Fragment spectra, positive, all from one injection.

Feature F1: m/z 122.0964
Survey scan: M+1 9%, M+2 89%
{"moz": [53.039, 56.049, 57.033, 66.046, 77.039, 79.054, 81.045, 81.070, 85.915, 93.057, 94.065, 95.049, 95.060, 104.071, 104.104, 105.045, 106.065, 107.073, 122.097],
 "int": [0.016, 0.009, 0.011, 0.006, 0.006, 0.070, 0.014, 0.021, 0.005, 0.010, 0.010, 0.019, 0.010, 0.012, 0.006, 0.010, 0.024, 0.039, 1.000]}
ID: Ion formula C8H12N+; adduct and structure open. Class: Pyridines and derivatives. Observed at 9.1 min. CE 35.
Peak assignments: 53.039 C4H5+ (C4H7N lost); 56.049 C3H6N+ (C5H6 lost); 77.039 C6H5+ (C2H7N lost); 79.054 C6H7+ (C2H5N lost); 81.070 C6H9+ (C2H3N lost); 93.057 C6H7N+•; 94.065 C6H8N+ (C2H4 lost); 106.065 C7H8N+ (CH4 lost); 107.073 C7H9N+•; 122.097 precursor

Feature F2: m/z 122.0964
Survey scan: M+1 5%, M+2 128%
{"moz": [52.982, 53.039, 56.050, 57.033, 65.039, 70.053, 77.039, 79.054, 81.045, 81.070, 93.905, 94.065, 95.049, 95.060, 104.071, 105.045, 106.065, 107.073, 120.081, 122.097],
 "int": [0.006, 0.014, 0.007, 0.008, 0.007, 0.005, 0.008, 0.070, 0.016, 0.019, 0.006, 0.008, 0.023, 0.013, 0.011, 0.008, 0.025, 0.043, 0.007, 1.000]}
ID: C8H12N+; most likely C8H11N as [M+H]+. No structure assigned. Class: Pyridines and derivatives. Observed at 9.1 min. CE 35.
Peak assignments: 53.039 C4H5+ (C4H7N lost); 56.050 C3H6N+ (C5H6 lost); 65.039 C5H5+ (C3H7N lost); 77.039 C6H5+ (C2H7N lost); 79.054 C6H7+ (C2H5N lost); 81.070 C6H9+ (C2H3N lost); 94.065 C6H8N+ (C2H4 lost); 106.065 C7H8N+ (CH4 lost); 107.073 C7H9N+•; 122.097 precursor
Candidates for C8H11N [M+H]+, with the chance of each: 0.41 2,4,6-Trimethylpyridine, Cc1cc(C)nc(C)c1; 0.06 2,3,6-trimethylpyridine, Cc1ccc(C)c(C)n1; 0.53 none of these

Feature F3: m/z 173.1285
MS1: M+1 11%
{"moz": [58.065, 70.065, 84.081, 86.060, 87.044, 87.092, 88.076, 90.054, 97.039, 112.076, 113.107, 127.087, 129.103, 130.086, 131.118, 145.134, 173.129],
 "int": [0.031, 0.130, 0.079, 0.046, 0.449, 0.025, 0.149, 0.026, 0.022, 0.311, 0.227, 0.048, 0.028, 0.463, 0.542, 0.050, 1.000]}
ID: Ion formula C8H17N2O2+; adduct and structure open. Observed at 9.1 min. CE 35.
Peak assignments: 58.065 C3H8N+; 70.065 C4H8N+; 84.081 C5H10N+ (C3H7NO2 lost); 86.060 C4H8NO+ (C4H9NO lost); 87.044 C4H7O2+ (C4H10N2 lost); 87.092 C4H11N2+ (C4H6O2 lost); 88.076 C4H10NO+ (C4H7NO lost); 90.054 C3H8NO2+ (C5H9N lost); 112.076 C6H10NO+ (C2H7NO lost); 113.107 C6H13N2+ (C2H4O2 lost); 127.087 C6H11N2O+ (C2H6O lost); 129.103 C6H13N2O+ (C2H4O lost); 130.086 C6H12NO2+ (C2H5N lost); 131.118 C6H15N2O+ (C2H2O lost); 145.134 C7H17N2O+ (CO lost); 173.129 precursor

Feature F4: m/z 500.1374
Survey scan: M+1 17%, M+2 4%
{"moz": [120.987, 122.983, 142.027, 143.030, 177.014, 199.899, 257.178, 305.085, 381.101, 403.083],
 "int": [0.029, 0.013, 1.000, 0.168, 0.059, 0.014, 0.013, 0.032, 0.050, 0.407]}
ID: Not annotated. Observed at 9.1 min. CE 35.

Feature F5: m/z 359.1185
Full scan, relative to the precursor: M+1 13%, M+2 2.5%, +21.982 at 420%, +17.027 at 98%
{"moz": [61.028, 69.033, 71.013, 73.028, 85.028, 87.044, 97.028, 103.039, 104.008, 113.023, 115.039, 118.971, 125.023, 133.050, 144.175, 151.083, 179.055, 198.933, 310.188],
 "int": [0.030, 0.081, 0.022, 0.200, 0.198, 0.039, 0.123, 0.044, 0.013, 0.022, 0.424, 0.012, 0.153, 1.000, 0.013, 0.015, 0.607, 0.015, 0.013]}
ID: C12H22O12, seen as [M+H]+. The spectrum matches Lactobionic acid, C1(OC(C(O)CO)C(O)C(O)C(=O)O)OC(CO)C(O)C(O)C1O (MSI level 2). Stereochemistry is not determined. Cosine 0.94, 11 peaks. Observed at 9.1 min. CE 35.
Peak assignments: 61.028 C2H5O2+; 69.033 C4H5O+; 73.028 C3H5O2+; 85.028 C4H5O2+; 87.044 C4H7O2+; 97.028 C5H5O2+; 103.039 C4H7O3+; 113.023 C5H5O3+; 115.039 C5H7O3+; 125.023 C6H5O3+; 133.050 C5H9O4+; 179.055 C6H11O6+

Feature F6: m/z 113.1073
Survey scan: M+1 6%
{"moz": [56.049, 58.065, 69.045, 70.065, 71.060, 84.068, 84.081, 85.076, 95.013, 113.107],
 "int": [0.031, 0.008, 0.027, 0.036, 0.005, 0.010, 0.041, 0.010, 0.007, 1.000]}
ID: Formula C6H12N2, ion [M+H]+. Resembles 1,4-Diazabicyclo[2.2.2]octane (C1CN2CCN1CC2) but not peak for peak; possibly an isomer. Class: Organoheterocyclic compounds / Diazinanes. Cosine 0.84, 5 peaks. Observed at 9.0 min. CE 35.
Peak assignments: 56.049 C3H6N+ (C3H7N lost); 58.065 C3H8N+ (C3H5N lost); 70.065 C4H8N+ (C2H5N lost); 84.081 C5H10N+ (CH3N lost); 113.107 precursor

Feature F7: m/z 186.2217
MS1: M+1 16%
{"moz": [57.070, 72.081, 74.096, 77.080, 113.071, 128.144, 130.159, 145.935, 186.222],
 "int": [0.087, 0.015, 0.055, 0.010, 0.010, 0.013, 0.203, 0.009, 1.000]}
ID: Neutral formula C12H27N ([M+H]+); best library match Tributylamine, SMILES CCCCN(CCCC)CCCC. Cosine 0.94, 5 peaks. Observed at 9.1 min. CE 35.
Peak assignments: 57.070 C4H9+; 72.081 C4H10N+; 74.096 C4H12N+; 128.144 C8H18N+ (C4H10 lost); 130.159 C8H20N+ (C4H8 lost); 186.222 precursor

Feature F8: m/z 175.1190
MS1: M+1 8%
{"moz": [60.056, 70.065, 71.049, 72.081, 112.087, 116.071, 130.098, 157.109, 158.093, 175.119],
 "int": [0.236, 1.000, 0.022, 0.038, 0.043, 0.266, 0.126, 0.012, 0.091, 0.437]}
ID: Level 2: Arginine | C6H14N4O2 | [M+H]+ | N=C(N)NCCCC(N)C(=O)O Regioisomers cannot be ruled out by MS2. (Organic acids and derivatives > Carboxylic acids and derivatives). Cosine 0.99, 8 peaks. Observed at 9.1 min. CE 35.
Peak assignments: 70.065 C4H8N+; 71.049 C4H7O+; 72.081 C4H10N+; 112.087 C5H10N3+ (CH5NO2 lost); 116.071 C5H10NO2+ (CH5N3 lost); 130.098 C5H12N3O+ (CH3NO lost); 158.093 C6H12N3O2+ (NH3 lost); 175.119 precursor

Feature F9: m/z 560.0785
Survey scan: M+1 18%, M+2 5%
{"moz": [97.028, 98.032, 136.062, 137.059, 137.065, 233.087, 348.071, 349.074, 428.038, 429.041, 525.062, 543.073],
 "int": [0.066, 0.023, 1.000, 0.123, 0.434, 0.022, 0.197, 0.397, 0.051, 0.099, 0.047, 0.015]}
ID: [M+H]+ of C15H23N5O14P2: Adenosine 5'-diphosphoribose, Nc1ncnc2c1ncn2C1OC(COP(=O)(O)OP(=O)(O)OCC(O)C(O)C(O)C=O)C(O)C1O, or an isomer much like it. Class: Purine nucleotides. Observed at 9.1 min. CE 35.
Peak assignments: 97.028 C5H5O2+; 136.062 C5H6N5+; 428.038 C10H16N5O10P2+; 429.041 C7H19N4O13P2+
Candidates for C15H23N5O14P2 [M+H]+, with the chance of each: 0.30 Adenosine 5'-diphosphoribose, Nc1ncnc2c1ncn2C1OC(COP(=O)(O)OP(=O)(O)OCC2OC(O)C(O)C2O)C(O)C1O; 0.03 2'-(5-phosphoribosyl)-5'-AMP, Nc1ncnc2c1ncn2C1OC(COP(=O)(O)O)C(O)C1OC1OC(COP(=O)(O)O)C(O)C1O; 0.03 Nc1ncnc2c1ncn2C1OC(COP(=O)(OCC(O)C(O)C(O)C=O)OP(=O)(O)O)C(O)C1O; 0.64 none of these

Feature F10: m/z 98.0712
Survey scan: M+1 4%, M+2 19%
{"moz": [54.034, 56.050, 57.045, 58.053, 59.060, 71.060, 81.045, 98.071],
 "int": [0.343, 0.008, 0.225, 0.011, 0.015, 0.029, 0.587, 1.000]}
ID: Ion formula C4H8N3+; adduct and structure open. Observed at 9.0 min. CE 35.
Peak assignments: 54.034 C3H4N+ (CH4N2 lost); 57.045 C2H5N2+ (C2H3N lost); 71.060 C3H7N2+ (HCN lost); 81.045 C4H5N2+ (NH3 lost); 98.071 precursor

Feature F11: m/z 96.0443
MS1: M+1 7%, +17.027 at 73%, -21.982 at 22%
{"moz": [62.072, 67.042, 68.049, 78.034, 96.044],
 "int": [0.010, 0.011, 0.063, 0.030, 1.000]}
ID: Ion formula C5H6NO+; adduct and structure open. Possibly formed in the source. Observed at 9.1 min. CE 35.
Peak assignments: 68.049 C4H6N+ (CO lost); 78.034 C5H4N+ (H2O lost); 96.044 precursor

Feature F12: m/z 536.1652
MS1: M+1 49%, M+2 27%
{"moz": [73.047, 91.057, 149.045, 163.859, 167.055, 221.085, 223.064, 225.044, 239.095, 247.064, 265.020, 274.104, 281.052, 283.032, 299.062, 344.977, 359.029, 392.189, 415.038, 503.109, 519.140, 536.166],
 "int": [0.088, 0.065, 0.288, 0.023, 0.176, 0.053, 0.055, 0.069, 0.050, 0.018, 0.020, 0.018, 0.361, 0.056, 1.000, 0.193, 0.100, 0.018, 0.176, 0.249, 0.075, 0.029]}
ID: Unknown. Observed at 9.1 min. CE 35.

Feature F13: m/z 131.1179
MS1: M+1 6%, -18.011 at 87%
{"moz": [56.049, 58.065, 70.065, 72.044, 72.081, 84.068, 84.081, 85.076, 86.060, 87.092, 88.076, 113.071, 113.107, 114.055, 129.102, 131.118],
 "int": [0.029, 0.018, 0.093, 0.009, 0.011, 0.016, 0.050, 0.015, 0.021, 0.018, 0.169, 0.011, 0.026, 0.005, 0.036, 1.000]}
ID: Tentative: 1-Piperazineethanol (C6H14N2O, [M+H]+), OCCN1CCNCC1, or a close isomer. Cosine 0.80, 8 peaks. Observed at 9.1 min. CE 35.
Peak assignments: 56.049 C3H6N+ (C3H9NO lost); 58.065 C3H8N+ (C3H7NO lost); 70.065 C4H8N+ (C2H7NO lost); 84.081 C5H10N+ (CH5NO lost); 88.076 C4H10NO+ (C2H5N lost); 113.107 C6H13N2+ (H2O lost); 131.118 precursor

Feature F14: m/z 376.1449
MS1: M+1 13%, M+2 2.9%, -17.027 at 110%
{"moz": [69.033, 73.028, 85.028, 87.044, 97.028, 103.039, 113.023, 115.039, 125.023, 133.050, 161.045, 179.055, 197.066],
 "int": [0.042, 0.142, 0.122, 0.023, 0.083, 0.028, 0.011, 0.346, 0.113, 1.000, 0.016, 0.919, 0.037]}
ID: Neutral formula C12H22O12 ([M+NH4]+); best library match Lactobionic acid, SMILES O=C(O)C(O)C(O)C(OC1OC(CO)C(O)C(O)C1O)C(O)CO. Regioisomers cannot be ruled out by MS2. Belongs to Lipids and lipid-like molecules / Fatty Acyls. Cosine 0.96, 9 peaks. Observed at 9.0 min. CE 35.
Peak assignments: 69.033 C4H5O+; 73.028 C3H5O2+; 85.028 C4H5O2+; 87.044 C4H7O2+; 97.028 C5H5O2+; 103.039 C4H7O3+; 113.023 C5H5O3+; 115.039 C5H7O3+; 125.023 C6H5O3+; 133.050 C5H9O4+; 161.045 C6H9O5+; 179.055 C6H11O6+; 197.066 C6H13O7+

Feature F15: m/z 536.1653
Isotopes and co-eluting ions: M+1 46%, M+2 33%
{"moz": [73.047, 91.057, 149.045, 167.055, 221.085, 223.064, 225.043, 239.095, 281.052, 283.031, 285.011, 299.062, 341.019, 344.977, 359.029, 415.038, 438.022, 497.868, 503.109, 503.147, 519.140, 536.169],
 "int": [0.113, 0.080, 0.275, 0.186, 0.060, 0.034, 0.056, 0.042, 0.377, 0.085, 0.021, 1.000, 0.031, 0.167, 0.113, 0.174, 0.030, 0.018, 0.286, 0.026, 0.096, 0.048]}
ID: Unassigned. Observed at 9.0 min. CE 35.

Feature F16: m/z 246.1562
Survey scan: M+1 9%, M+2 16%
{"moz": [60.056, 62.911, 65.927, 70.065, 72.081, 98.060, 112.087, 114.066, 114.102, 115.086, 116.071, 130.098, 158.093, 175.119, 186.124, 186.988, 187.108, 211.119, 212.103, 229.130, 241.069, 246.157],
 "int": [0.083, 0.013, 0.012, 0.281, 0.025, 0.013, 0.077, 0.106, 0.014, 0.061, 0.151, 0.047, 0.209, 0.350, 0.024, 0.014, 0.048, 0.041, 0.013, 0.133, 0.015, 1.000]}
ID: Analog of C4:0 N-Acyl Arginine (CCCC(=O)NC(CCCN=C(N)N)C(=O)O); mass difference +0.9952, +N -CH. (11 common, 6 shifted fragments) That gives C9H19N5O3 ([M+H]+). The scaffold is a hypothesis. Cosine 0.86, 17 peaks. Observed at 9.1 min. CE 35.
Peak assignments: 70.065 C4H8N+; 72.081 C4H10N+; 98.060 C5H8NO+; 112.087 C5H10N3+; 114.066 C4H8N3O+; 114.102 C5H12N3+; 115.086 C5H11N2O+; 116.071 C5H10NO2+; 130.098 C5H12N3O+; 158.093 C6H12N3O2+ (C3H8N2O lost); 175.119 C6H15N4O2+ (C3H5NO lost); 186.124 C8H16N3O2+ (CH4N2O lost); 187.108 C8H15N2O3+ (CH5N3 lost); 211.119 C9H15N4O2+ (H2O + NH3 lost); 229.130 C9H17N4O3+ (NH3 lost); 246.157 precursor

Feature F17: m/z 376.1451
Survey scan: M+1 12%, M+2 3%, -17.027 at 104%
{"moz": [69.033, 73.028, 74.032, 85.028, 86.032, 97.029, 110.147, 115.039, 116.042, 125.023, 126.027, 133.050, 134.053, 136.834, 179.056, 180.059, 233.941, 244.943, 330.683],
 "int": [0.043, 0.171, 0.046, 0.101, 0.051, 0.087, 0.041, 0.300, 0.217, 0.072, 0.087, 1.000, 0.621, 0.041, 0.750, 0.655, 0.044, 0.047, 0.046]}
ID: Ion formula C12H26NO12+; adduct and structure open. Observed at 9.1 min. CE 35.
Peak assignments: 69.033 C4H5O+; 73.028 C3H5O2+; 85.028 C4H5O2+; 97.029 C5H5O2+; 115.039 C5H7O3+; 125.023 C6H5O3+; 133.050 C5H9O4+; 179.056 C6H11O6+

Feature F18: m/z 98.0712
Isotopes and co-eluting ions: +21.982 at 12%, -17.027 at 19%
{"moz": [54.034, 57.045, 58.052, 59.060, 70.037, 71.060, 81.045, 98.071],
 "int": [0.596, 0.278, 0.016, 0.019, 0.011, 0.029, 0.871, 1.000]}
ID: Ion formula C4H8N3+; adduct and structure open. Observed at 9.1 min. CE 35.
Peak assignments: 54.034 C3H4N+ (CH4N2 lost); 57.045 C2H5N2+ (C2H3N lost); 81.045 C4H5N2+ (NH3 lost); 98.071 precursor

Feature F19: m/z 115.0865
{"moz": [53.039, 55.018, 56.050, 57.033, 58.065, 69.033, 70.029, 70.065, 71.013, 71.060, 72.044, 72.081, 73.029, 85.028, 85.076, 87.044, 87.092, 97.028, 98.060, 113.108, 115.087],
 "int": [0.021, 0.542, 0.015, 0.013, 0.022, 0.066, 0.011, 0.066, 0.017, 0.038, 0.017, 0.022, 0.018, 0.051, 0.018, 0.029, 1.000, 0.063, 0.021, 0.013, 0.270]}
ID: C5H11N2O+; most likely C5H10N2O as [M+H]+. No structure assigned. Observed at 9.1 min. CE 35.
Peak assignments: 55.018 C3H3O+ (C2H8N2 lost); 69.033 C4H5O+ (CH6N2 lost); 70.065 C4H8N+ (CH3NO lost); 87.092 C4H11N2+ (CO lost); 115.087 precursor
Candidates for C5H10N2O [M+H]+, with the chance of each: 0.18 1-piperazinecarboxaldehyde, O=CN1CCNCC1; 0.82 none of these

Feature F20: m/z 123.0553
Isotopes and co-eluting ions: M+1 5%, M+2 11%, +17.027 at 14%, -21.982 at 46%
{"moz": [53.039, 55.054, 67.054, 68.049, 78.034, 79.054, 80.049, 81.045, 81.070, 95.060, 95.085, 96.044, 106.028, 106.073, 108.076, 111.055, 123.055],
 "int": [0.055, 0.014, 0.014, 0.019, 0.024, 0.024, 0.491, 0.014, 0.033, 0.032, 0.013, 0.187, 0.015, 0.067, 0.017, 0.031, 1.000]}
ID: Level 2: Nicotinamide | C6H6N2O | [M+H]+ | NC(=O)c1cccnc1. Compound class: Organoheterocyclic compounds / Pyridines and derivatives. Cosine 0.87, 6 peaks. Observed at 9.0 min. CE 35.
Peak assignments: 53.039 C4H5+ (C2H2N2O lost); 68.049 C4H6N+ (C2HNO lost); 78.034 C5H4N+ (CH3NO lost); 80.049 C5H6N+ (HNCO lost); 96.044 C5H6NO+ (HCN lost); 106.028 C6H4NO+ (NH3 lost); 123.055 precursor

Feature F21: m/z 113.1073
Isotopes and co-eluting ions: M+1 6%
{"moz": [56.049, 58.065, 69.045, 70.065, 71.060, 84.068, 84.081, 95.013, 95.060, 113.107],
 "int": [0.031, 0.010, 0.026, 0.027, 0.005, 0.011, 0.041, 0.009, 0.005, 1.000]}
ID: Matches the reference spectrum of 1,4-Diazabicyclo[2.2.2]octane. Formula C6H12N2, ion [M+H]+, structure C1CN2CCN1CC2. A positional isomer or stereoisomer could give the same spectrum. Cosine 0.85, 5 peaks. Observed at 9.1 min. CE 35.
Peak assignments: 56.049 C3H6N+ (C3H7N lost); 58.065 C3H8N+ (C3H5N lost); 70.065 C4H8N+ (C2H5N lost); 84.081 C5H10N+ (CH3N lost); 113.107 precursor

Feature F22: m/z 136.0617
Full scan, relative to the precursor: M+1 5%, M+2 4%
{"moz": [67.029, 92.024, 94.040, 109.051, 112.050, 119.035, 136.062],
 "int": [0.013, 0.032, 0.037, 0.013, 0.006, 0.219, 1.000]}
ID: Level 2: Adenine | C5H5N5 | [M+H]+ | Nc1ncnc2[nH]cnc12. Compound class: Imidazopyrimidines. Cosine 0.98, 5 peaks. Observed at 9.1 min. CE 35.
Peak assignments: 67.029 C3H3N2+ (C2H3N3 lost); 92.024 C4H2N3+ (CH4N2 lost); 94.040 C4H4N3+ (CH2N2 lost); 109.051 C4H5N4+ (HCN lost); 119.035 C5H3N4+ (NH3 lost); 136.062 precursor

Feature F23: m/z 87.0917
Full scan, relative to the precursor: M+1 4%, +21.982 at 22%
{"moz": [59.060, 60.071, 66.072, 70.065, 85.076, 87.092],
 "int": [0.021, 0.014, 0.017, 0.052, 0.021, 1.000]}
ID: Ion formula C4H11N2+; adduct and structure open. Observed at 9.1 min. CE 35.
Peak assignments: 59.060 C2H7N2+ (C2H4 lost); 70.065 C4H8N+ (NH3 lost); 87.092 precursor

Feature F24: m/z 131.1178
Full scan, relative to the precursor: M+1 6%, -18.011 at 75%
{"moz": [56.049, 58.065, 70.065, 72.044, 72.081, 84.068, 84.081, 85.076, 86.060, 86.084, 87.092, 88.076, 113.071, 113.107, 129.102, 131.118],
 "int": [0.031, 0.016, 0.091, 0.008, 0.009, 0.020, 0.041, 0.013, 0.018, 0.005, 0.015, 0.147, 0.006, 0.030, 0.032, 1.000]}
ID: Formula C6H14N2O, ion [M+H]+. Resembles 1-Piperazineethanol (OCCN1CCNCC1) but not peak for peak; possibly an isomer. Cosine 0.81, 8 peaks. Observed at 9.0 min. CE 35.
Peak assignments: 56.049 C3H6N+ (C3H9NO lost); 58.065 C3H8N+ (C3H7NO lost); 70.065 C4H8N+ (C2H7NO lost); 84.081 C5H10N+ (CH5NO lost); 88.076 C4H10NO+ (C2H5N lost); 113.107 C6H13N2+ (H2O lost); 131.118 precursor

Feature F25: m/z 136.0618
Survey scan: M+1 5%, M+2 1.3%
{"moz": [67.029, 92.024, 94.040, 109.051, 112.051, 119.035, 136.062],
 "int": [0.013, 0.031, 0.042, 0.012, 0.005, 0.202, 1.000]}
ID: C5H5N5, seen as [M+H]+. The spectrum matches Adenine, Nc1ncnc2[nH]cnc12 (MSI level 2). Regioisomers cannot be ruled out by MS2. Belongs to Organoheterocyclic compounds > Imidazopyrimidines. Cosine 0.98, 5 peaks. Observed at 9.0 min. CE 35.
Peak assignments: 67.029 C3H3N2+ (C2H3N3 lost); 92.024 C4H2N3+ (CH4N2 lost); 94.040 C4H4N3+ (CH2N2 lost); 109.051 C4H5N4+ (HCN lost); 119.035 C5H3N4+ (NH3 lost); 136.062 precursor

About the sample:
Source: Homo sapiens
Mass spectrometer: Thermo Orbitrap Fusion Lumos Tribrid
Method: HILIC positive mode
Material: pre-infusion CD19 CAR-T cells
Clinical group: leukemia
This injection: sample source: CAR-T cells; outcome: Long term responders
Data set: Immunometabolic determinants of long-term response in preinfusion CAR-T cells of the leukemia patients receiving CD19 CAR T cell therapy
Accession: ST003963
